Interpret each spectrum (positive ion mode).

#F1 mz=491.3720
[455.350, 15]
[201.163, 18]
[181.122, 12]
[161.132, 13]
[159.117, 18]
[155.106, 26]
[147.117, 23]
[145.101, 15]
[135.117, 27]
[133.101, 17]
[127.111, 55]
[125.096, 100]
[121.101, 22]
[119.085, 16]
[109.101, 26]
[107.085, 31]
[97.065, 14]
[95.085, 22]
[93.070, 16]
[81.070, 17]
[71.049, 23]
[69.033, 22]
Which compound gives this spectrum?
The ion is C30H51O5+. Likely class: Prenol lipids. Estimated probability 1.00. Observed at 6.8 min.
Peak formulas, by exact mass: m/z 455.350 C30H47O3+ loss of 2 H2O; m/z 201.163 C15H21+; m/z 181.122 C11H17O2+; m/z 161.132 C12H17+; m/z 159.117 C12H15+; m/z 155.106 C9H15O2+; m/z 147.117 C11H15+; m/z 145.101 C11H13+; m/z 135.117 C10H15+; m/z 133.101 C10H13+; m/z 127.111 C8H15O+; m/z 125.096 C8H13O+; m/z 119.085 C9H11+; m/z 109.101 C8H13+; m/z 107.085 C8H11+; m/z 97.065 C6H9O+; m/z 95.085 C7H11+; m/z 93.070 C7H9+; m/z 81.070 C6H9+; m/z 71.049 C4H7O+; m/z 69.033 C4H5O+

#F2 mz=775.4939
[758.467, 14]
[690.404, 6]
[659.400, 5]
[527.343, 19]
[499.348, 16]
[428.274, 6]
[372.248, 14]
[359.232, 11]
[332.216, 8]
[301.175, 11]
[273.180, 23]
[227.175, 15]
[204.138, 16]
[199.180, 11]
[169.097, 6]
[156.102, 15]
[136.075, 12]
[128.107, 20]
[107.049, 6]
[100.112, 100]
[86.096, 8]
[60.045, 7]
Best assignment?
C40H67N6O9+; most likely C40H63N5O9 as [M+NH4]+. No structure assigned. Likely class: Peptidomimetics. Estimated probability 0.97. Observed at 6.8 min.
Peak formulas, by exact mass: m/z 758.467 C40H64N5O9+ loss of NH3; m/z 690.404 C35H56N5O9+ loss of C5H11N; m/z 659.400 C35H55N4O8+; m/z 527.343 C26H47N4O7+; m/z 499.348 C25H47N4O6+; m/z 428.274 C21H38N3O6+; m/z 372.248 C18H34N3O5+; m/z 359.232 C21H31N2O3+; m/z 301.175 C14H25N2O5+; m/z 273.180 C13H25N2O4+; m/z 227.175 C12H23N2O2+; m/z 204.138 C13H18NO+; m/z 199.180 C11H23N2O+; m/z 169.097 C8H13N2O2+; m/z 156.102 C8H14NO2+; m/z 136.075 C8H10NO+; m/z 128.107 C7H14NO+; m/z 107.049 C7H7O+; m/z 100.112 C6H14N+; m/z 86.096 C5H12N+; m/z 60.045 C2H6NO+

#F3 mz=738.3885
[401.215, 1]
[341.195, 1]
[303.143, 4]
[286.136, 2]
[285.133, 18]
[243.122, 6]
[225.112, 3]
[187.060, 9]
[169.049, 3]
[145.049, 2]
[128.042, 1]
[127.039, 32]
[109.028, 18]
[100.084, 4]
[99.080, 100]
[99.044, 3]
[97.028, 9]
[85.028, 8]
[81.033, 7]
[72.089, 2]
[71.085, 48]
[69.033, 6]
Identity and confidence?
C34H60NO16+; most likely C34H56O16 as [M+NH4]+. No structure assigned. Likely class: Saccharolipids. Estimated probability 0.99. Observed at 6.7 min.
Peak formulas, by exact mass: m/z 303.143 C14H23O7+; m/z 285.133 C14H21O6+; m/z 243.122 C12H19O5+; m/z 187.060 C8H11O5+; m/z 127.039 C6H7O3+; m/z 109.028 C6H5O2+; m/z 99.080 C6H11O+; m/z 97.028 C5H5O2+; m/z 85.028 C4H5O2+; m/z 81.033 C5H5O+; m/z 71.085 C5H11+; m/z 69.033 C4H5O+

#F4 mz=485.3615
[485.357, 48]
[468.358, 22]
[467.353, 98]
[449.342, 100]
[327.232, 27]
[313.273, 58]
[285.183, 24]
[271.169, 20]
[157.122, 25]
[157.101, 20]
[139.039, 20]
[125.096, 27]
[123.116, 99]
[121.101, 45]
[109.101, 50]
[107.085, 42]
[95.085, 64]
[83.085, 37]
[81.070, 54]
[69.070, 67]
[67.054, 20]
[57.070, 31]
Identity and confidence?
The ion is C31H49O4+. Estimated probability 0.99. Observed at 6.8 min.
Peak formulas, by exact mass: m/z 485.357 C31H49O4+ (precursor); m/z 449.342 C31H45O2+ loss of 2 H2O; m/z 327.232 C22H31O2+; m/z 313.273 C19H37O3+; m/z 285.183 C19H25O2+; m/z 271.169 C18H23O2+; m/z 157.122 C9H17O2+; m/z 157.101 C12H13+; m/z 139.039 C7H7O3+; m/z 125.096 C8H13O+; m/z 123.116 C9H15+; m/z 109.101 C8H13+; m/z 107.085 C8H11+; m/z 95.085 C7H11+; m/z 83.085 C6H11+; m/z 81.070 C6H9+; m/z 69.070 C5H9+; m/z 67.054 C5H7+; m/z 57.070 C4H9+

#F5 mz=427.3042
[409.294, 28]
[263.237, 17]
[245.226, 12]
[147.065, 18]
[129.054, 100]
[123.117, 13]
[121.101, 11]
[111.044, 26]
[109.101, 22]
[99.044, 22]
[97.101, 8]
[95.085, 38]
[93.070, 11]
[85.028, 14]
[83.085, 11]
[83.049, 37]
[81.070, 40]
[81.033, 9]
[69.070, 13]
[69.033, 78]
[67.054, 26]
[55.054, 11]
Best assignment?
C24H43O6+; most likely C24H42O6 as [M+H]+. No structure assigned. Likely class: Fatty Acyls. Estimated probability 0.86. Observed at 6.8 min.
Ranked candidates for C24H42O6 [M+H]+: CCCCCC=CCC=CCCCCCCCC(=O)OCC(O)C1OCC(O)C1O (20%); CCCCCC=CCC=CCCCCCCCC(=O)OC(CO)C1OCC(O)C1O (4%); CCCCCCC(O)CC=CCCCCCCCC(=O)OC1COC2C(O)COC12 (4%); something else (72%)
Peak formulas, by exact mass: m/z 409.294 C24H41O5+ loss of H2O; m/z 263.237 C18H31O+; m/z 245.226 C18H29+; m/z 147.065 C6H11O4+; m/z 129.054 C6H9O3+; m/z 123.117 C9H15+; m/z 111.044 C6H7O2+; m/z 109.101 C8H13+; m/z 99.044 C5H7O2+; m/z 97.101 C7H13+; m/z 95.085 C7H11+; m/z 93.070 C7H9+; m/z 85.028 C4H5O2+; m/z 83.085 C6H11+; m/z 83.049 C5H7O+; m/z 81.070 C6H9+; m/z 81.033 C5H5O+; m/z 69.070 C5H9+; m/z 69.033 C4H5O+; m/z 67.054 C5H7+; m/z 55.054 C4H7+

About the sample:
Organism: Alternaria
Mass spectrometer: Q Exactive
Sample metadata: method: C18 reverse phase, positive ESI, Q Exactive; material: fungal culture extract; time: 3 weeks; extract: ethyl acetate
Project: Chemical and Genetic Fungal Diversity
